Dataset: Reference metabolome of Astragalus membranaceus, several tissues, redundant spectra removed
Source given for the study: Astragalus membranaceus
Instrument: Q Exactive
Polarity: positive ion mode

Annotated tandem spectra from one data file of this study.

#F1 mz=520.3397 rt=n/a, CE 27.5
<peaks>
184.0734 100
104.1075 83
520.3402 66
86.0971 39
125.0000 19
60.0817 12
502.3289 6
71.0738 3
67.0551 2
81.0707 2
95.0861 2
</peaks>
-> LPC 18:2, C26H50NO7P, [M+H]+; lysophosphatidylcholine by its class-specific fragments.
Peaks: m/z 520.3402 C26H51NO7P+ precursor; m/z 502.3289 C26H49NO6P+ (H2O lost); m/z 184.0734 C5H15NO4P+; m/z 125.0000 C2H6O4P+; m/z 104.1075 C5H14NO+; m/z 86.0971 C5H12N+; m/z 60.0817 C3H10N+

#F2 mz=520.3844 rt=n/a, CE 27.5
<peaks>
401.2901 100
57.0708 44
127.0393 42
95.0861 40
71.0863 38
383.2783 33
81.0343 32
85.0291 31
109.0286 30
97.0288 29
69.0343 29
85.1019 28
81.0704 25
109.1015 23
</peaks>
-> C27H54NO8+; most likely C27H50O8 as [M+NH4]+. No structure assigned. Confidence 0.99.
Peaks: m/z 401.2901 C22H41O6+ (C5H13NO2 lost); m/z 127.0393 C6H7O3+; m/z 109.1015 C8H13+; m/z 109.0286 C6H5O2+; m/z 97.0288 C5H5O2+; m/z 95.0861 C7H11+; m/z 85.1019 C6H13+; m/z 85.0291 C4H5O2+; m/z 81.0704 C6H9+; m/z 81.0343 C5H5O+; m/z 71.0863 C5H11+; m/z 69.0343 C4H5O+; m/z 57.0708 C4H9+

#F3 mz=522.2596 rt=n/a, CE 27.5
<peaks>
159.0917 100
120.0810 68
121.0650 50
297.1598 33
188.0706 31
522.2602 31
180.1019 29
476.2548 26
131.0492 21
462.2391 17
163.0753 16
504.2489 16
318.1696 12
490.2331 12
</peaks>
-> C29H36N3O6+; most likely C29H35N3O6 as [M+H]+. No structure assigned. Confidence 1.00.
Peaks: m/z 522.2602 C29H36N3O6+ precursor; m/z 504.2489 C29H34N3O5+ (H2O lost); m/z 490.2331 C28H32N3O5+ (CH4O lost); m/z 476.2548 C28H34N3O4+ (CH2O2 lost); m/z 462.2391 C27H32N3O4+ (C2H4O2 lost); m/z 318.1696 C18H24NO4+; m/z 297.1598 C18H21N2O2+; m/z 188.0706 C11H10NO2+; m/z 180.1019 C10H14NO2+; m/z 163.0753 C10H11O2+; m/z 159.0917 C10H11N2+; m/z 131.0492 C9H7O+; m/z 121.0650 C8H9O+; m/z 120.0810 C8H10N+
Candidates for C29H35N3O6 [M+H]+, with the chance of each: COC(=O)C(Cc1ccccc1)NC(=O)CCCCCCC(=O)NC(Cc1c[nH]c2ccccc12)C(=O)O (in silico): 0.23; something else: 0.77

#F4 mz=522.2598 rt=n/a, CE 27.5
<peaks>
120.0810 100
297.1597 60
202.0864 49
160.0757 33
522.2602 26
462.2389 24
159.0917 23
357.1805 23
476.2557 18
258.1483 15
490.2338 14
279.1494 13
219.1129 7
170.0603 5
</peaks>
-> C29H36N3O6+; most likely C29H35N3O6 as [M+H]+. No structure assigned. Likely class: Carboxylic acids and derivatives. Confidence 1.00.
Peaks: m/z 522.2602 C29H36N3O6+ precursor; m/z 490.2338 C28H32N3O5+ (CH4O lost); m/z 476.2557 C28H34N3O4+ (CH2O2 lost); m/z 462.2389 C27H32N3O4+ (C2H4O2 lost); m/z 357.1805 C20H25N2O4+ (C9H11NO2 lost); m/z 297.1597 C18H21N2O2+; m/z 279.1494 C18H19N2O+; m/z 258.1483 C16H20NO2+; m/z 219.1129 C12H15N2O2+; m/z 202.0864 C12H12NO2+; m/z 170.0603 C11H8NO+; m/z 160.0757 C10H10NO+; m/z 159.0917 C10H11N2+; m/z 120.0810 C8H10N+
Candidates for C29H35N3O6 [M+H]+, with the chance of each: COC(=O)C(Cc1c[nH]c2ccccc12)NC(=O)CCCCCCC(=O)NC(Cc1ccccc1)C(=O)O (in silico): 0.21; something else: 0.79

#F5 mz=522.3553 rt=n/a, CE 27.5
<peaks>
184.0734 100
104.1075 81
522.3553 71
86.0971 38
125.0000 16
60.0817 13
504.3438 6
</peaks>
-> Fragments are those of a lysophosphatidylcholine. Mass fits LPC 18:1, C26H52NO7P, as [M+H]+.
Peaks: m/z 522.3553 C26H53NO7P+ precursor; m/z 184.0734 C5H15NO4P+; m/z 125.0000 C2H6O4P+; m/z 104.1075 C5H14NO+; m/z 86.0971 C5H12N+; m/z 60.0817 C3H10N+

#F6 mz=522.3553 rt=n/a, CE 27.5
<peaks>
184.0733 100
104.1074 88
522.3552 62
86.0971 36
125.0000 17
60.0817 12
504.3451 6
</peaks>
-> [M+H]+ of LPC 18:1, C26H52NO7P (rule-based lipid annotation). Double-bond position and branching are not determined.
Peaks: m/z 522.3552 C26H53NO7P+ precursor; m/z 504.3451 C26H51NO6P+ (H2O lost); m/z 184.0733 C5H15NO4P+; m/z 125.0000 C2H6O4P+; m/z 104.1074 C5H14NO+; m/z 86.0971 C5H12N+; m/z 60.0817 C3H10N+

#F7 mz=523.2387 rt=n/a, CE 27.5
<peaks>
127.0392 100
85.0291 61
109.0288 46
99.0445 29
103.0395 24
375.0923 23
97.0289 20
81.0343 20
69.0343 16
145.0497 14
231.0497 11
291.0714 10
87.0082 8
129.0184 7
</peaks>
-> The ion is C23H39O13+. Confidence 0.99.
Peaks: m/z 291.0714 C11H15O9+; m/z 231.0497 C9H11O7+; m/z 145.0497 C6H9O4+; m/z 129.0184 C5H5O4+; m/z 127.0392 C6H7O3+; m/z 109.0288 C6H5O2+; m/z 103.0395 C4H7O3+; m/z 99.0445 C5H7O2+; m/z 97.0289 C5H5O2+; m/z 87.0082 C3H3O3+; m/z 85.0291 C4H5O2+; m/z 81.0343 C5H5O+; m/z 69.0343 C4H5O+

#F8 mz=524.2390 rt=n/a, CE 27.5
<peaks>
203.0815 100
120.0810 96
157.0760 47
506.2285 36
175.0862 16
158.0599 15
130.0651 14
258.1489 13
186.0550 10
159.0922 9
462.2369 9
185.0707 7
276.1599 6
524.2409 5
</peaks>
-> C28H34N3O7+; most likely C28H33N3O7 as [M+H]+. No structure assigned. Likely class: Carboxylic acids and derivatives. Confidence 0.95.
Peaks: m/z 524.2409 C28H34N3O7+ precursor; m/z 506.2285 C28H32N3O6+ (H2O lost); m/z 276.1599 C16H22NO3+; m/z 258.1489 C16H20NO2+; m/z 203.0815 C11H11N2O2+; m/z 186.0550 C11H8NO2+; m/z 185.0707 C11H9N2O+; m/z 175.0862 C10H11N2O+; m/z 159.0922 C10H11N2+; m/z 158.0599 C10H8NO+; m/z 157.0760 C10H9N2+; m/z 130.0651 C9H8N+; m/z 120.0810 C8H10N+

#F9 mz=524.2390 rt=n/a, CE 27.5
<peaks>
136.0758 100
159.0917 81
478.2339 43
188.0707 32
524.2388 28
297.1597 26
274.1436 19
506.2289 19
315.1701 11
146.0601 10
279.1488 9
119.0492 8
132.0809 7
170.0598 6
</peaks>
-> C28H34N3O7+; most likely C28H33N3O7 as [M+H]+. No structure assigned. Likely class: Carboxylic acids and derivatives. Confidence 1.00.
Peaks: m/z 524.2388 C28H34N3O7+ precursor; m/z 506.2289 C28H32N3O6+ (H2O lost); m/z 478.2339 C27H32N3O5+ (CH2O2 lost); m/z 315.1701 C18H23N2O3+; m/z 297.1597 C18H21N2O2+; m/z 279.1488 C18H19N2O+; m/z 274.1436 C16H20NO3+; m/z 188.0707 C11H10NO2+; m/z 170.0598 C11H8NO+; m/z 159.0917 C10H11N2+; m/z 146.0601 C9H8NO+; m/z 136.0758 C8H10NO+; m/z 132.0809 C9H10N+; m/z 119.0492 C8H7O+
Candidates for C28H33N3O7 [M+H]+, with the chance of each: O=C(CCCCCCC(=O)NC(Cc1c[nH]c2ccccc12)C(=O)O)NC(Cc1ccc(O)cc1)C(=O)O (in silico): 0.16; something else: 0.84

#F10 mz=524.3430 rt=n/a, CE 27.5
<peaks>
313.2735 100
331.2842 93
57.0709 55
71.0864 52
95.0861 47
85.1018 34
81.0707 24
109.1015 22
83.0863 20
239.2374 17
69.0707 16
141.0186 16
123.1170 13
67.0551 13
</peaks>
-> C25H50NO10+; most likely C25H46O10 as [M+NH4]+. No structure assigned. Confidence 0.99.
Peaks: m/z 331.2842 C19H39O4+ (C6H11NO6 lost); m/z 313.2735 C19H37O3+; m/z 239.2374 C16H31O+; m/z 141.0186 C6H5O4+; m/z 123.1170 C9H15+; m/z 109.1015 C8H13+; m/z 95.0861 C7H11+; m/z 85.1018 C6H13+; m/z 83.0863 C6H11+; m/z 81.0707 C6H9+; m/z 71.0864 C5H11+; m/z 69.0707 C5H9+; m/z 67.0551 C5H7+; m/z 57.0709 C4H9+
Candidates for C25H46O10 [M+NH4]+, with the chance of each: CCCCCCCCCCCCCCCC(=O)OCC(O)COC1OC(C(=O)O)C(O)C(O)C1O (in silico): 0.16; CCCCCCCCCCCCCCCC(=O)OCC(CO)OC1OC(C(=O)O)C(O)C(O)C1O (in silico): 0.05; something else: 0.79

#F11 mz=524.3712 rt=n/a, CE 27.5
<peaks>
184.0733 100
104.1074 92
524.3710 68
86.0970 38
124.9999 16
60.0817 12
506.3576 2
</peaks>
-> [M+H]+ of LPC 18:0, C26H54NO7P (rule-based lipid annotation).
Peaks: m/z 524.3710 C26H55NO7P+ precursor; m/z 184.0733 C5H15NO4P+; m/z 124.9999 C2H6O4P+; m/z 104.1074 C5H14NO+; m/z 86.0970 C5H12N+; m/z 60.0817 C3H10N+

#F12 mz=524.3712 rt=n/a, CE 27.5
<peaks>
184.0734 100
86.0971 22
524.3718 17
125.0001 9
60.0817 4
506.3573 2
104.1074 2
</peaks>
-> LPC 18:0, C26H54NO7P, [M+H]+; lysophosphatidylcholine by its class-specific fragments.
Peaks: m/z 524.3718 C26H55NO7P+ precursor; m/z 184.0734 C5H15NO4P+; m/z 125.0001 C2H6O4P+; m/z 86.0971 C5H12N+

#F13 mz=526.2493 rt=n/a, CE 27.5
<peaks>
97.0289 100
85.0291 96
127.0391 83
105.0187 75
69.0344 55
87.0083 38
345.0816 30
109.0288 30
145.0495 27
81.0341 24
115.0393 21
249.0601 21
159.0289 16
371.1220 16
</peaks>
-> C22H40NO13+; most likely C22H36O13 as [M+NH4]+. No structure assigned. Confidence 0.99.
Peaks: m/z 249.0601 C9H13O8+; m/z 159.0289 C6H7O5+; m/z 145.0495 C6H9O4+; m/z 127.0391 C6H7O3+; m/z 115.0393 C5H7O3+; m/z 109.0288 C6H5O2+; m/z 105.0187 C3H5O4+; m/z 97.0289 C5H5O2+; m/z 87.0083 C3H3O3+; m/z 85.0291 C4H5O2+; m/z 81.0341 C5H5O+; m/z 69.0344 C4H5O+

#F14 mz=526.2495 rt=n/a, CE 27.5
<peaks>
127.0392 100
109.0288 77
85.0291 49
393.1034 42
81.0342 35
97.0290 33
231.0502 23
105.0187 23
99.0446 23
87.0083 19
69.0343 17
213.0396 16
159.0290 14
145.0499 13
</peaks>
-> C22H40NO13+; most likely C22H36O13 as [M+NH4]+. No structure assigned. Confidence 0.98.
Peaks: m/z 231.0502 C9H11O7+; m/z 213.0396 C9H9O6+; m/z 159.0290 C6H7O5+; m/z 145.0499 C6H9O4+; m/z 127.0392 C6H7O3+; m/z 109.0288 C6H5O2+; m/z 105.0187 C3H5O4+; m/z 99.0446 C5H7O2+; m/z 97.0290 C5H5O2+; m/z 87.0083 C3H3O3+; m/z 85.0291 C4H5O2+; m/z 81.0342 C5H5O+; m/z 69.0343 C4H5O+

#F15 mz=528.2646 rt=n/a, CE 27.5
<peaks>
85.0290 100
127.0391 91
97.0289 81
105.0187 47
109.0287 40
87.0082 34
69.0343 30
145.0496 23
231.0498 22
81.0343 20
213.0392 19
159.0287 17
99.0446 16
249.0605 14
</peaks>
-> C22H42NO13+; most likely C22H38O13 as [M+NH4]+. No structure assigned. Confidence 0.99.
Peaks: m/z 249.0605 C9H13O8+; m/z 231.0498 C9H11O7+; m/z 213.0392 C9H9O6+; m/z 159.0287 C6H7O5+; m/z 145.0496 C6H9O4+; m/z 127.0391 C6H7O3+; m/z 109.0287 C6H5O2+; m/z 105.0187 C3H5O4+; m/z 99.0446 C5H7O2+; m/z 97.0289 C5H5O2+; m/z 87.0082 C3H3O3+; m/z 85.0290 C4H5O2+; m/z 81.0343 C5H5O+; m/z 69.0343 C4H5O+

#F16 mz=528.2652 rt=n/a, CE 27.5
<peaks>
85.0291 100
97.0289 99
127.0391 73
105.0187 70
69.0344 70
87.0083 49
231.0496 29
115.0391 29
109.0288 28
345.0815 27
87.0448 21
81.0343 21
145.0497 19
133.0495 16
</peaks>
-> C22H42NO13+; most likely C22H38O13 as [M+NH4]+. No structure assigned. Confidence 0.99.
Peaks: m/z 231.0496 C9H11O7+; m/z 145.0497 C6H9O4+; m/z 133.0495 C5H9O4+; m/z 127.0391 C6H7O3+; m/z 115.0391 C5H7O3+; m/z 109.0288 C6H5O2+; m/z 105.0187 C3H5O4+; m/z 97.0289 C5H5O2+; m/z 87.0448 C4H7O2+; m/z 87.0083 C3H3O3+; m/z 85.0291 C4H5O2+; m/z 81.0343 C5H5O+; m/z 69.0344 C4H5O+

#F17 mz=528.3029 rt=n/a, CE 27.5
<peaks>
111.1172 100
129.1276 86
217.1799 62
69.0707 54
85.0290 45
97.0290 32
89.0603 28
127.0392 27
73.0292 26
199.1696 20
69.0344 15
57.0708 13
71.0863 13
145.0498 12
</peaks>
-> C23H46NO12+; most likely C23H42O12 as [M+NH4]+. No structure assigned. Confidence 0.94.
Peaks: m/z 217.1799 C12H25O3+; m/z 199.1696 C12H23O2+; m/z 145.0498 C6H9O4+; m/z 129.1276 C8H17O+; m/z 127.0392 C6H7O3+; m/z 111.1172 C8H15+; m/z 97.0290 C5H5O2+; m/z 89.0603 C4H9O2+; m/z 85.0290 C4H5O2+; m/z 73.0292 C3H5O2+; m/z 71.0863 C5H11+; m/z 69.0707 C5H9+; m/z 69.0344 C4H5O+; m/z 57.0708 C4H9+

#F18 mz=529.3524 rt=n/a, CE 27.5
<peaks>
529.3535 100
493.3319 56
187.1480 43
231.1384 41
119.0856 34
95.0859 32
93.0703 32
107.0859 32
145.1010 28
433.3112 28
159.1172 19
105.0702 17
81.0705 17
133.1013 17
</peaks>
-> The ion is C32H49O6+. Likely class: Prenol lipids. Confidence 1.00.
Peaks: m/z 529.3535 C32H49O6+ precursor; m/z 493.3319 C32H45O4+ (2 H2O lost); m/z 433.3112 C30H41O2+ (C2H8O4 lost); m/z 231.1384 C15H19O2+; m/z 187.1480 C14H19+; m/z 159.1172 C12H15+; m/z 145.1010 C11H13+; m/z 133.1013 C10H13+; m/z 119.0856 C9H11+; m/z 107.0859 C8H11+; m/z 105.0702 C8H9+; m/z 95.0859 C7H11+; m/z 93.0703 C7H9+; m/z 81.0705 C6H9+

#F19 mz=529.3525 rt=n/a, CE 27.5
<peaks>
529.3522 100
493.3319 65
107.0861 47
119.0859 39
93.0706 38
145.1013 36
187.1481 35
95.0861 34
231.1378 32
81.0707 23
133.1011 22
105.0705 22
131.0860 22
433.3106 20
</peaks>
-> C32H49O6+; most likely C32H48O6 as [M+H]+. No structure assigned. Confidence 0.80.
Peaks: m/z 529.3522 C32H49O6+ precursor; m/z 493.3319 C32H45O4+ (2 H2O lost); m/z 433.3106 C30H41O2+ (C2H8O4 lost); m/z 231.1378 C15H19O2+; m/z 187.1481 C14H19+; m/z 145.1013 C11H13+; m/z 133.1011 C10H13+; m/z 131.0860 C10H11+; m/z 119.0859 C9H11+; m/z 107.0861 C8H11+; m/z 105.0705 C8H9+; m/z 95.0861 C7H11+; m/z 93.0706 C7H9+; m/z 81.0707 C6H9+

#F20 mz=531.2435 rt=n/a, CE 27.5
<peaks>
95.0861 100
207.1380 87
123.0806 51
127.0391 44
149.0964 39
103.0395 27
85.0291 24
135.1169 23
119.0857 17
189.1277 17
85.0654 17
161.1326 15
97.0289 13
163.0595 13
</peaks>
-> C25H39O12+; most likely C25H38O12 as [M+H]+. No structure assigned. Confidence 0.87.
Peaks: m/z 207.1380 C13H19O2+; m/z 189.1277 C13H17O+; m/z 163.0595 C6H11O5+; m/z 161.1326 C12H17+; m/z 149.0964 C10H13O+; m/z 135.1169 C10H15+; m/z 127.0391 C6H7O3+; m/z 123.0806 C8H11O+; m/z 119.0857 C9H11+; m/z 103.0395 C4H7O3+; m/z 97.0289 C5H5O2+; m/z 95.0861 C7H11+; m/z 85.0654 C5H9O+; m/z 85.0291 C4H5O2+
